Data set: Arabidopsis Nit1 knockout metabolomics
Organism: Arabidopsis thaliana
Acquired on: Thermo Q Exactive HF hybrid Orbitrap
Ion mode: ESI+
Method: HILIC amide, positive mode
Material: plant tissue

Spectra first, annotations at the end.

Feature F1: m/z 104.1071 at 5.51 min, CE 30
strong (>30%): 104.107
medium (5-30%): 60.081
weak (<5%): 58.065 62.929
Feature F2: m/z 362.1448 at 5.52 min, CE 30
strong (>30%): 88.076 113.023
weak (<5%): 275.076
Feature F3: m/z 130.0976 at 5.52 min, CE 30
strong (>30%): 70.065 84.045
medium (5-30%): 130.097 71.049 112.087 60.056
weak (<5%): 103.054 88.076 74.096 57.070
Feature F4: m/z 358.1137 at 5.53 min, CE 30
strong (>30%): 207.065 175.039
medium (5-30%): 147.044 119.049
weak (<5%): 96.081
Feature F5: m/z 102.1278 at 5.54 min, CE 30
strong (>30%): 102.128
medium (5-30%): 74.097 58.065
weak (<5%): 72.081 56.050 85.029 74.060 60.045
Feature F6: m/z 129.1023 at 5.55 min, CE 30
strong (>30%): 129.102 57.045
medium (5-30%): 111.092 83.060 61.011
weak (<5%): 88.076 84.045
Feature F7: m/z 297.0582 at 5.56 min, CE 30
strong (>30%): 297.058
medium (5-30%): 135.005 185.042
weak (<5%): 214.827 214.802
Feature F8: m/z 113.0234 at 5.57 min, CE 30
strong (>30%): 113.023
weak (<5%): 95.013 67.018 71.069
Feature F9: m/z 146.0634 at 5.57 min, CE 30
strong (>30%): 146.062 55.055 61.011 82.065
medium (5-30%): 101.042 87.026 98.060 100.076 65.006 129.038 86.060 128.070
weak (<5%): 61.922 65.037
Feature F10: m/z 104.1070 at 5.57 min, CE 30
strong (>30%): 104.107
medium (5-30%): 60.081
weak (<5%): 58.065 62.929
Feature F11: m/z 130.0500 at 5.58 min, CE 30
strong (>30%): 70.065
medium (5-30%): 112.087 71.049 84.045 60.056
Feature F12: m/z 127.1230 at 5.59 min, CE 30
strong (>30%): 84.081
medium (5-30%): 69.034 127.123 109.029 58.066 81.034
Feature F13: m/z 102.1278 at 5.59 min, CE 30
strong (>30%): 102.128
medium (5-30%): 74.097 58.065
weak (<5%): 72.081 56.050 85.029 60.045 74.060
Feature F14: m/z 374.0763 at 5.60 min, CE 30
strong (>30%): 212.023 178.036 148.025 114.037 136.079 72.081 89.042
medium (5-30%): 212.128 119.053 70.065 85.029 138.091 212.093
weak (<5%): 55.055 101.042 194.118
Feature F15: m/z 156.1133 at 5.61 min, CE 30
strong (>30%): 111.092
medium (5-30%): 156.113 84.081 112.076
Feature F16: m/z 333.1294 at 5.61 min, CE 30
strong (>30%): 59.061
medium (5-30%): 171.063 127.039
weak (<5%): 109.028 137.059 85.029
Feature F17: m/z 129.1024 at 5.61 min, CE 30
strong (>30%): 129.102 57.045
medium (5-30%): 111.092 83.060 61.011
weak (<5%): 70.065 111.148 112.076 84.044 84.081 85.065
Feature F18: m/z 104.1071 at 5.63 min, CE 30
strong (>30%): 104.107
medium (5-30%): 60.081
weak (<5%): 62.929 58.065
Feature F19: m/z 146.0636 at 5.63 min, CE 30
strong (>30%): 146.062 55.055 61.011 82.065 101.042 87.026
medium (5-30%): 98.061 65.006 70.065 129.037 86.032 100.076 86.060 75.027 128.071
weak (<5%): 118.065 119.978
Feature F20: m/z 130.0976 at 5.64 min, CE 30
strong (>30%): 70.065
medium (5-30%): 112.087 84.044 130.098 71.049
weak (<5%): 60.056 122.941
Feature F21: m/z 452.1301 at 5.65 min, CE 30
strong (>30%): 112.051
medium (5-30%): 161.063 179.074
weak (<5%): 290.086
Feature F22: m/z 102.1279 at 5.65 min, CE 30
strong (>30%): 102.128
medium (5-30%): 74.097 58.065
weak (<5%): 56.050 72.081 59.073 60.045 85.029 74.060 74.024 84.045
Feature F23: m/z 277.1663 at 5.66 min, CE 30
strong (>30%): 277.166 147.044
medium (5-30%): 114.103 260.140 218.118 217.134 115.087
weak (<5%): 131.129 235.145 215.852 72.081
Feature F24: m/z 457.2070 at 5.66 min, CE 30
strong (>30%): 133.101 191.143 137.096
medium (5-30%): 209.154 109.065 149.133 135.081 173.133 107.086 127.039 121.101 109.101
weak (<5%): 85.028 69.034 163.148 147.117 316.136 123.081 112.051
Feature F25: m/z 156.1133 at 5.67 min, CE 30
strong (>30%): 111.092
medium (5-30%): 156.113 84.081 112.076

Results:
F1 (104.1071): Best structure, with high confidence: Choline, C[N+](C)(C)CCO (C5H14NO, [M]+). Class: Organonitrogen compounds.
Chance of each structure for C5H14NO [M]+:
- Choline, C[N+](C)(C)CCO 0.93
- other 0.07
Peak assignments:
- m/z 58.065 C3H8N+ dimethyliminium
- m/z 60.081 C3H10N+ protonated trimethylamine
- m/z 104.107 C5H14NO+ (precursor)
F2 (362.1448): Best ion formula, uncertain: C15H24NO9+.
Peak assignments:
- m/z 88.076 C4H10NO+
- m/z 113.023 C5H5O3+
F3 (130.0976): Ion formula C5H12N3O+; adduct and structure open. May be an in-source fragment.
Peak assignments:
- m/z 70.065 C4H8N+ loss of CH4N2O
- m/z 71.049 C4H7O+ loss of CH5N3
- m/z 84.045 C4H6NO+ loss of CH6N2
- m/z 112.087 C5H10N3+ loss of H2O
- m/z 130.097 C5H12N3O+ (precursor)
F4 (358.1137): Ion formula C15H20NO9+; adduct and structure open. Class: Cinnamic acids and derivatives.
Peak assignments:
- m/z 119.049 C8H7O+
- m/z 147.044 C9H7O2+
- m/z 175.039 C10H7O3+ loss of C5H13NO6
- m/z 207.065 C11H11O4+ loss of C4H9NO5
F5 (102.1278): Ion formula C6H16N+; adduct and structure open. Class: Organonitrogen compounds.
Peak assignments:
- m/z 58.065 C3H8N+ loss of C3H8
- m/z 72.081 C4H10N+ loss of C2H6
- m/z 74.097 C4H12N+ loss of C2H4
- m/z 102.128 C6H16N+ (precursor)
F6 (129.1023): Ion formula C6H13N2O+; adduct and structure open.
Peak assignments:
- m/z 57.045 C2H5N2+ loss of C4H8O
- m/z 83.060 C4H7N2+ loss of C2H6O
- m/z 84.045 C4H6NO+ loss of C2H7N
- m/z 88.076 C4H10NO+ loss of C2H3N
- m/z 111.092 C6H11N2+ loss of H2O
- m/z 129.102 C6H13N2O+ (precursor)
F7 (297.0582): Likely formula C11H14O8 ([M+Na]+, ion C11H14NaO8+). Class: Organooxygen compounds.
Chance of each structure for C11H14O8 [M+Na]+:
- Erigeroside, O=c1ccocc1OC1OC(CO)C(O)C(O)C1O 0.49
- other 0.51
Peak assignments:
- m/z 135.005 C5H4NaO3+ loss of C6H10O5
- m/z 185.042 C6H10NaO5+ loss of C5H4O3
- m/z 297.058 C11H14NaO8+ (precursor)
F8 (113.0234): Likely formula C5H4O3 ([M+H]+, ion C5H5O3+).
Chance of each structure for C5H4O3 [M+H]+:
- 3-Hydroxy-4H-pyran-4-one, O=c1ccocc1O 0.13
- 3-hydroxy-2H-pyran-2-one, O=c1occcc1O 0.07
- 5-hydroxypyran-2-one, O=c1ccc(O)co1 0.05
- other 0.75
Peak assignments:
- m/z 67.018 C4H3O+ loss of CH2O2
- m/z 95.013 C5H3O2+ loss of H2O
- m/z 113.023 C5H5O3+ (precursor)
F9 (146.0634): Ion formula C6H12NOS+; adduct and structure open. Class: Sulfoxides.
Peak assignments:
- m/z 55.055 C4H7+ loss of C2H5NOS
- m/z 61.011 C2H5S+ loss of C4H7NO
- m/z 65.006 CH5OS+ loss of C5H7N
- m/z 82.065 C5H8N+ loss of CH4OS
- m/z 86.060 C4H8NO+ loss of C2H4S
- m/z 87.026 C4H7S+ loss of C2H5NO
- m/z 98.060 C5H8NO+ loss of CH4S
- m/z 100.076 C5H10NO+ loss of CH2S
- m/z 101.042 C5H9S+ loss of CH3NO
- m/z 129.038 C6H9OS+ loss of NH3
- m/z 146.062 C6H12NOS+ (precursor)
F10 (104.1070): Best structure, with high confidence: Choline, C[N+](C)(C)CCO (C5H14NO, [M]+). Class: Organonitrogen compounds.
Chance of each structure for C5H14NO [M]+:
- Choline, C[N+](C)(C)CCO 0.93
- other 0.07
Peak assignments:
- m/z 58.065 C3H8N+ dimethyliminium
- m/z 60.081 C3H10N+ protonated trimethylamine
- m/z 104.107 C5H14NO+ (precursor)
F11 (130.0500): Ion formula C5H8NO3+; adduct and structure open. Class: Carboxylic acids and derivatives.
Chance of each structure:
- Pyroglutamic acid, O=C1CCC(C(=O)O)N1 as [M+H]+ 0.22
- glutamic acid, NC(CCC(=O)O)C(=O)O as [M+H-H2O]+ 0.09
- 4-Oxoproline, O=C1CNC(C(=O)O)C1 as [M+H]+ 0.04
- other 0.65
Peak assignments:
- m/z 71.049 C4H7O+ loss of CHNO2
- m/z 84.045 C4H6NO+ loss of CH2O2
F12 (127.1230): Ion formula C7H15N2+; adduct and structure open.
Peak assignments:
- m/z 58.066 C3H8N+ loss of C4H7N
- m/z 84.081 C5H10N+ loss of C2H5N
- m/z 127.123 C7H15N2+ (precursor)
F13 (102.1278): Ion formula C6H16N+; adduct and structure open. Class: Organonitrogen compounds.
Peak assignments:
- m/z 58.065 C3H8N+ loss of C3H8
- m/z 72.081 C4H10N+ loss of C2H6
- m/z 74.097 C4H12N+ loss of C2H4
- m/z 102.128 C6H16N+ (precursor)
F14 (374.0763): Likely formula C12H23NO6S3 ([M+H]+, ion C12H24NO6S3+). Class: Organooxygen compounds.
Chance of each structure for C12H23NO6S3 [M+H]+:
- C[S+]([O-])CCCCN=C(S)SC1OC(CO)C(O)C(O)C1O (in silico) 0.22
- other 0.78
Peak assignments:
- m/z 70.065 C4H8N+
- m/z 72.081 C4H10N+
- m/z 85.029 C4H5O2+
- m/z 89.042 C4H9S+
- m/z 114.037 C5H8NS+
- m/z 119.053 C5H11OS+
- m/z 136.079 C5H14NOS+
- m/z 138.091 C8H12NO+
- m/z 212.023 C6H14NOS3+ loss of C6H10O5
F15 (156.1133): Ion formula C7H14N3O+; adduct and structure open. Class: Carboxylic acids and derivatives.
Peak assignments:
- m/z 84.081 C5H10N+ loss of C2H4N2O
- m/z 111.092 C6H11N2+ loss of CH3NO
- m/z 112.076 C6H10NO+ loss of CH4N2
- m/z 156.113 C7H14N3O+ (precursor)
F16 (333.1294): Best formula C13H20N2O8 as [M+H]+; not identified further.
Peak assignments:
- m/z 59.061 C2H7N2+
- m/z 127.039 C6H7O3+
F17 (129.1024): Unknown.
F18 (104.1071): Ion formula C5H14NO+; adduct and structure open. Class: Organonitrogen compounds. May be an in-source fragment.
Peak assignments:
- m/z 58.065 C3H8N+ loss of C2H6O
- m/z 60.081 C3H10N+ loss of C2H4O
- m/z 104.107 C5H14NO+ (precursor)
F19 (146.0636): Ion formula C6H12NOS+; adduct and structure open.
Peak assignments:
- m/z 55.055 C4H7+ loss of C2H5NOS
- m/z 61.011 C2H5S+ loss of C4H7NO
- m/z 65.006 CH5OS+ loss of C5H7N
- m/z 70.065 C4H8N+ loss of C2H4OS
- m/z 75.027 C3H7S+ loss of C3H5NO
- m/z 82.065 C5H8N+ loss of CH4OS
- m/z 86.060 C4H8NO+ loss of C2H4S
- m/z 87.026 C4H7S+ loss of C2H5NO
- m/z 98.061 C5H8NO+ loss of CH4S
- m/z 100.076 C5H10NO+ loss of CH2S
- m/z 101.042 C5H9S+ loss of CH3NO
- m/z 129.037 C6H9OS+ loss of NH3
- m/z 146.062 C6H12NOS+ (precursor)
F20 (130.0976): Likely formula C5H11N3O ([M+H]+, ion C5H12N3O+).
Chance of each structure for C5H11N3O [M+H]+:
- 4-guanidinobutanal, N=C(N)NCCCC=O 0.18
- 2-hydroxypyrrolidine-1-carboximidamide, N=C(N)N1CCCC1O 0.15
- other 0.67
Peak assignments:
- m/z 70.065 C4H8N+ loss of CH4N2O
- m/z 71.049 C4H7O+ loss of CH5N3
- m/z 84.044 C4H6NO+ loss of CH6N2
- m/z 112.087 C5H10N3+ loss of H2O
- m/z 130.098 C5H12N3O+ (precursor)
F21 (452.1301): Unassigned.
F22 (102.1279): Likely formula C6H15N ([M+H]+, ion C6H16N+). Class: Organonitrogen compounds.
Chance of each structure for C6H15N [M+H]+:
- Triethylamine, CCN(CC)CC 0.44
- other 0.56
Peak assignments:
- m/z 58.065 C3H8N+ loss of C3H8
- m/z 72.081 C4H10N+ loss of C2H6
- m/z 74.097 C4H12N+ loss of C2H4
- m/z 102.128 C6H16N+ (precursor)
F23 (277.1663): Tentative: Coumaroyl agmatine (C14H20N4O2, [M+H]+), NC(N)=NCCCCNC(=O)C=Cc1ccc(O)cc1, or a close isomer. Class: Phenylpropanoids and polyketides / Cinnamic acids and derivatives.
Peak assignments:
- m/z 72.081 C4H10N+
- m/z 114.103 C5H12N3+ loss of C9H9NO2
- m/z 115.087 C5H11N2O+ loss of C9H10N2O
- m/z 131.129 C5H15N4+ loss of C9H6O2
- m/z 147.044 C9H7O2+ loss of C5H14N4
- m/z 217.134 C13H17N2O+ loss of CH4N2O
- m/z 218.118 C13H16NO2+ loss of CH5N3
- m/z 235.145 C13H19N2O2+ loss of CH2N2
- m/z 260.140 C14H18N3O2+ loss of NH3
- m/z 277.166 C14H21N4O2+ (precursor)
F24 (457.2070): Likely formula C22H32O10 ([M+H]+, ion C22H33O10+). Class: Fatty Acyls.
Chance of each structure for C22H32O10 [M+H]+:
- CC1=CC(=O)CC(C)(C)C1C=CC(C)OC1OC(COC(=O)CC(=O)O)C(O)C(O)C1O (in silico) 0.19
- other 0.81
Peak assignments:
- m/z 107.086 C8H11+
- m/z 109.065 C7H9O+
- m/z 109.101 C8H13+
- m/z 121.101 C9H13+
- m/z 127.039 C6H7O3+
- m/z 133.101 C10H13+
- m/z 135.081 C9H11O+
- m/z 137.096 C9H13O+
- m/z 149.133 C11H17+
- m/z 173.133 C13H17+
- m/z 191.143 C13H19O+
- m/z 209.154 C13H21O2+
F25 (156.1133): Likely formula C7H13N3O ([M+H]+, ion C7H14N3O+). Class: Carboxylic acids and derivatives.
Peak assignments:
- m/z 84.081 C5H10N+ loss of C2H4N2O
- m/z 111.092 C6H11N2+ loss of CH3NO
- m/z 112.076 C6H10NO+ loss of CH4N2
- m/z 156.113 C7H14N3O+ (precursor)
